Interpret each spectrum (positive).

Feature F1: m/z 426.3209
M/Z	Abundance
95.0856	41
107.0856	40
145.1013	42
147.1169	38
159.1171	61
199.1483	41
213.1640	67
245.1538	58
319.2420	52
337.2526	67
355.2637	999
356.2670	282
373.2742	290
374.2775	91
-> Level 2: cholic acid | C24H40O5 | [M+NH4]+ | CC(CCC(=O)O)C1CCC2C3C(O)CC4CC(O)CCC4(C)C3CC(O)C12C. tR 220 s.
Peaks: 373.2742 C24H37O3+ (2 H2O + NH3 lost) | 355.2637 C24H35O2+ (H9NO3 lost) | 337.2526 C24H33O+ (H11NO4 lost) | 213.1640 C16H21+ | 199.1483 C15H19+ | 159.1171 C12H15+ | 147.1169 C11H15+ | 145.1013 C11H13+ | 107.0856 C8H11+ | 95.0856 C7H11+

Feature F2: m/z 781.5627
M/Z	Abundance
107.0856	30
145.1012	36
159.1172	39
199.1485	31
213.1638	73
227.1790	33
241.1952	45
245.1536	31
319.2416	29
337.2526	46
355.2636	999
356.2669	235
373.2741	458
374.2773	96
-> Composition C48H77O8+; not identified further. This ion alone may not settle the call. tR 221 s.
Peaks: 373.2741 C24H37O3+ | 355.2636 C24H35O2+ | 337.2526 C24H33O+ | 241.1952 C18H25+ | 213.1638 C16H21+

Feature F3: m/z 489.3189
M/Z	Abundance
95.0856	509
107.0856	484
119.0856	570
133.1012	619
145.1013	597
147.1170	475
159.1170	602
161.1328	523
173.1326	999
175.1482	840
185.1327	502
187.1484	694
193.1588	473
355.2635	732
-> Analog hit: Arjungenin | CC1(C)CCC2(C(=O)O)CCC3(C)C(=CCC4C5(C)CC(O)C(O)C(C)(CO)C5CCC43C)C2C1O | [M+H-H2O]+ | delta +1.9793 | +O -CH2. That gives C29H45O6+. Treat the relationship as a lead only. tR 223 s.
Peaks: 187.1484 C14H19+ | 185.1327 C14H17+ | 175.1482 C13H19+ | 173.1326 C13H17+ | 161.1328 C12H17+ | 159.1170 C12H15+ | 147.1170 C11H15+ | 145.1013 C11H13+ | 119.0856 C9H11+ | 95.0856 C7H11+

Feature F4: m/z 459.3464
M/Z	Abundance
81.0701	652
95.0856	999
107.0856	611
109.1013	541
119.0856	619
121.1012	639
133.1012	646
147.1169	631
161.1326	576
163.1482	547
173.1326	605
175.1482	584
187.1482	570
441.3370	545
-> Ion C29H47O4+, likely [M+H]+ of C29H46O4; structure open. tR 224 s.
Peaks: 441.3370 C29H45O3+ (H2O lost) | 187.1482 C14H19+ | 175.1482 C13H19+ | 173.1326 C13H17+ | 163.1482 C12H19+ | 161.1326 C12H17+ | 147.1169 C11H15+ | 119.0856 C9H11+ | 109.1013 C8H13+ | 107.0856 C8H11+ | 95.0856 C7H11+ | 81.0701 C6H9+

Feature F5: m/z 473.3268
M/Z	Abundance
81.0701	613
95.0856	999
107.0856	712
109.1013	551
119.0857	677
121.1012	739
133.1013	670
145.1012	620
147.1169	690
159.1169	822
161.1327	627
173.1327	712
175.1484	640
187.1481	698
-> Composition C29H45O5+; not identified further. tR 225 s.
Peaks: 187.1481 C14H19+ | 175.1484 C13H19+ | 173.1327 C13H17+ | 161.1327 C12H17+ | 159.1169 C12H15+ | 147.1169 C11H15+ | 145.1012 C11H13+ | 119.0857 C9H11+ | 109.1013 C8H13+ | 107.0856 C8H11+ | 95.0856 C7H11+ | 81.0701 C6H9+

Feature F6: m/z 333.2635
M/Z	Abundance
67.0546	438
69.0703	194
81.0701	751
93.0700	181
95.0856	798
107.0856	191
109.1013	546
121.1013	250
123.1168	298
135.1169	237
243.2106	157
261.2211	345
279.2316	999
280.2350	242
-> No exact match. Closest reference: 13,14-dihydro Prostaglandin F1-alpha, CCCCCC(O)CCC1C(O)CC(O)C1CCCCCCC(=O)O ([M+H]+ 359.2792), shifted by -26.0157 (-C2H2). Formula C18H36O5, [M+H]+. Likely change: C2H2 fewer. The scaffold is a hypothesis. tR 225 s.
Peaks: 279.2316 C18H31O2+ (3 H2O lost) | 261.2211 C18H29O+ (H8O4 lost) | 243.2106 C18H27+ (H10O5 lost) | 135.1169 C10H15+ | 123.1168 C9H15+ | 109.1013 C8H13+ | 107.0856 C8H11+ | 95.0856 C7H11+ | 93.0700 C7H9+ | 81.0701 C6H9+ | 69.0703 C5H9+ | 67.0546 C5H7+

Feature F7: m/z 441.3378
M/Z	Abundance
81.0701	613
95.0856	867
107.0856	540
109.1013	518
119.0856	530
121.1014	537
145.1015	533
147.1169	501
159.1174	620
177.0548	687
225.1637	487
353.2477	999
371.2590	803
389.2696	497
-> Composition C29H45O3+; not identified further. Co-elutes with F4, which gives this ion as a fragment: possibly formed in the source. tR 226 s.
Peaks: 371.2590 C24H35O3+ (C5H10 lost) | 353.2477 C24H33O2+ (C5H12O lost) | 225.1637 C17H21+ | 177.0548 C10H9O3+ | 159.1174 C12H15+ | 147.1169 C11H15+ | 145.1015 C11H13+ | 119.0856 C9H11+ | 109.1013 C8H13+ | 107.0856 C8H11+ | 95.0856 C7H11+ | 81.0701 C6H9+

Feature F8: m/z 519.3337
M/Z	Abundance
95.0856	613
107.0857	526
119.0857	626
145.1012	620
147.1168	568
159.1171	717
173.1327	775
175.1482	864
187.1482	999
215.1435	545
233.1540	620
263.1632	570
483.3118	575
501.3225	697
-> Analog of 9-acetyl-17-hydroxy-10,14-dimethyl-20-oxahexacyclo[11.9.0.0<2,10>.0<4,9>.0<14, 19>.0<19,21>]docosane (CC(=O)C12CCCCC1CC1C3CC4OC45CC(O)CCC5(C)C3CCC12C); mass difference +132.0423, +C5H8O4. That gives C30H46O7 ([M+H]+). The formula is firmer than the structure. tR 226 s.
Peaks: 501.3225 C30H45O6+ (H2O lost) | 483.3118 C30H43O5+ (2 H2O lost) | 187.1482 C14H19+ | 175.1482 C13H19+ | 173.1327 C13H17+ | 159.1171 C12H15+ | 147.1168 C11H15+ | 145.1012 C11H13+ | 119.0857 C9H11+ | 107.0857 C8H11+ | 95.0856 C7H11+

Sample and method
Species: Mus musculus
Acquired on: Q Exactive
Preparation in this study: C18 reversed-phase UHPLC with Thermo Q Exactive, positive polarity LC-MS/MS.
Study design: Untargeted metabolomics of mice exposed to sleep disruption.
Strain: C57BL/6N
Treatment: sleep disruption (group not specified)
Method: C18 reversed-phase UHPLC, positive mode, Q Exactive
Study: ONR MouseStudy
